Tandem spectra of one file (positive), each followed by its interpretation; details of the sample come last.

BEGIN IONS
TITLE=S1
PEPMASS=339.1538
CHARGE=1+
115.0504 21
132.0773 21
148.0742 24
160.0749 999 C10H10NO+ (C6H13NO5 lost)
161.0784 79
177.1016 136 C10H13N2O+ (C6H10O5 lost)
322.1264 171 C16H20NO6+ (NH3 lost)
323.1304 35
339.1544 415 C16H23N2O6+ (precursor)
END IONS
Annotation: Ion C16H23N2O6+, likely [M+H]+ of C16H22N2O6; structure open. Eluted at 30 s.
Ranked candidates for C16H22N2O6 [M+H]+: 0.09 NCCc1c[nH]c2ccc(OC3OC(CO)C(O)C(O)C3O)cc12 (in silico); 0.03 NCCc1cn(C2CC(O)C(O)C(O)(CO)O2)c2ccc(O)cc12; 0.03 NCCc1c[nH]c2cc(OC3OC(CO)C(O)C(O)C3O)ccc12 (in silico); 0.85 other

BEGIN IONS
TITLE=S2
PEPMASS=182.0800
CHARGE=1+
113.9609 17
119.0476 109 C8H7O+ (CH5NO2 lost)
123.0429 205 C7H7O2+ (C2H5NO lost)
124.0459 16
136.0747 787 C8H10NO+ (CH2O2 lost)
137.0769 36
147.0430 77 C9H7O2+ (H2O + NH3 lost)
159.9663 19
165.0533 729 C9H9O3+ (NH3 lost)
166.0557 87
182.0798 999 C9H12NO3+ (precursor)
END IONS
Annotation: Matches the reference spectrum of Tyrosine. Formula C9H11NO3, ion [M+H]+, structure NC(Cc1ccc(O)cc1)C(=O)O. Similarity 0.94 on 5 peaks. Eluted at 23 s.

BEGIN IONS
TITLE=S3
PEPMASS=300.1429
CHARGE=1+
85.0265 22
121.0635 999 C8H9O+ (C6H13NO5 lost)
122.0667 56
138.0899 155 C8H12NO+ (C6H10O5 lost)
300.1429 420 C14H22NO6+ (precursor)
END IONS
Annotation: Ion C14H22NO6+, likely [M+H]+ of C14H21NO6; structure open. Eluted at 20 s.
Ranked candidates for C14H21NO6 [M+H]+: 0.15 NCCc1ccc(OC2OC(CO)C(O)C(O)C2O)cc1 (in silico); 0.85 other

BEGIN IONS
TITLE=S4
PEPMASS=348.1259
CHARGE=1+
121.0290 340
122.0283 81
123.0451 141
127.0385 60 C6H7O3+
136.0621 82
137.0593 58 C8H9O2+
145.0515 100
151.0371 999 C8H7O3+ (C6H15NO6 lost)
152.0418 134
156.0750 153
167.0683 63 C9H11O3+ (C5H11NO6 lost)
170.0852 82
177.0530 134 C10H9O3+ (C4H13NO6 lost)
178.0551 73
185.0943 79 C13H13O+ (CH9NO8 lost)
195.0614 93
214.9633 65
227.0893 262 C11H15O5+ (C3H7NO4 lost)
272.0532 60
285.0287 66
313.0509 71
313.0891 60 C14H17O8+ (H2O + NH3 lost)
END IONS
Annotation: Ion formula C14H22NO9+; adduct and structure open. Eluted at 32 s.
Ranked candidates for C14H18O9 [M+NH4]+: 0.14 Phenylacetic acid + 2O, O-Hex, O=C(O)Cc1cc(O)ccc1OC1OC(CO)C(O)C(O)C1O; 0.05 O=C(O)Cc1ccc(O)cc1OC1OC(CO)C(O)C(O)C1O; 0.81 other

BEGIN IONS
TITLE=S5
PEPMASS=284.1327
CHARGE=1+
85.0275 455 C4H5O2+ (C6H17NO6 lost)
87.0443 31
91.0379 80 C3H7O3+ (C7H15NO5 lost)
97.0273 118 C5H5O2+ (C5H17NO6 lost)
105.0532 162 C4H9O3+ (C6H13NO5 lost)
109.0263 37
122.0809 65
127.0379 285 C6H7O3+ (C4H15NO5 lost)
128.0419 26
145.0480 999 C6H9O4+ (C4H13NO4 lost)
146.0522 78
152.0555 471
163.0585 774 C6H11O5+ (C4H11NO3 lost)
164.0642 37
180.0838 122
181.0694 41 C6H13O6+ (C4H9NO2 lost)
203.0227 52
221.0328 42
231.0831 44
267.1065 301 C10H19O8+ (NH3 lost)
268.1103 44
284.1318 98 C10H22NO8+ (precursor)
END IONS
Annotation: Ion C10H22NO8+, likely [M+NH4]+ of C10H18O8; structure open. Eluted at 33 s.

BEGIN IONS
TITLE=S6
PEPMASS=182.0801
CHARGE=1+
91.0516 26
119.0479 148 C8H7O+ (CH5NO2 lost)
121.0619 20
123.0428 246 C7H7O2+ (C2H5NO lost)
124.0464 26
136.0747 999 C8H10NO+ (CH2O2 lost)
137.0780 63
147.0431 101 C9H7O2+ (H2O + NH3 lost)
165.0536 720 C9H9O3+ (NH3 lost)
166.0540 47
182.0802 974 C9H12NO3+ (precursor)
END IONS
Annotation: Tyrosine, C9H11NO3, [M+H]+, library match (level 2). SMILES C(c1ccc(O)cc1)C(N)C(=O)O. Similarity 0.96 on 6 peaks. Eluted at 26 s.

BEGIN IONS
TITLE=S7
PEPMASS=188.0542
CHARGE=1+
87.0103 20
102.0552 72 C4H8NO2+ (C3H2O3 lost)
114.0561 31
121.9673 34
124.0392 89 C6H6NO2+ (CH2O2 + H2O lost)
142.0481 999 C6H8NO3+ (CH2O2 lost)
143.0534 115
152.0339 25
170.0437 981 C7H8NO4+ (H2O lost)
171.0447 85
188.0528 469 C7H10NO5+ (precursor)
END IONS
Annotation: Ion formula C7H10NO5+; adduct and structure open. Class: Carboxylic acids and derivatives. Eluted at 26 s.
Ranked candidates for C7H9NO5 [M+H]+: 0.25 Macpca, O=C(O)CC(=O)NC1(C(=O)O)CC1; 0.75 other

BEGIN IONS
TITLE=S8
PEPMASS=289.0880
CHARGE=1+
84.9264 7
85.0257 15 C2H6NaO2+
97.0272 8
109.0302 8
127.0365 88 C4H8NaO3+ (C6H10O5 lost)
136.0744 7
143.0312 8
147.0235 7
147.0503 6
185.0419 36
186.0421 9
203.0511 309 C6H12NaO6+ (C4H6O2 lost)
204.0546 17
205.0298 12
207.0121 10
225.0301 7
236.9734 6
243.1024 12
263.0699 11
266.1098 7
276.0716 11
289.0880 999 C10H18NaO8+ (precursor)
END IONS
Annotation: Ion C10H18NaO8+, likely [M+Na]+ of C10H18O8; structure open. Class: Organooxygen compounds. Eluted at 32 s.
Ranked candidates for C10H18O8 [M+Na]+: 0.46 CC(C)(OC1OC(CO)C(O)C(O)C1O)C(=O)O; 0.04 CC(C)(O)C(=O)OC1OC(CO)C(O)C(O)C1O (in silico); 0.50 other

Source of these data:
Organism or sample type: Citrus sinensis
Acquired on: maXis 4G
Study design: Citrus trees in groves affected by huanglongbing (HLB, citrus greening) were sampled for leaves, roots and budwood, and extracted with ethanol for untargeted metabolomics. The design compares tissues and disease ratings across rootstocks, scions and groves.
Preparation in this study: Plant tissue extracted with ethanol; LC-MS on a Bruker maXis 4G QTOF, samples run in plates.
This injection: strain: Temple; material: Roots; hlb disease rating: 3; genotype: rootstock: Cleopatra Mandarin
Study: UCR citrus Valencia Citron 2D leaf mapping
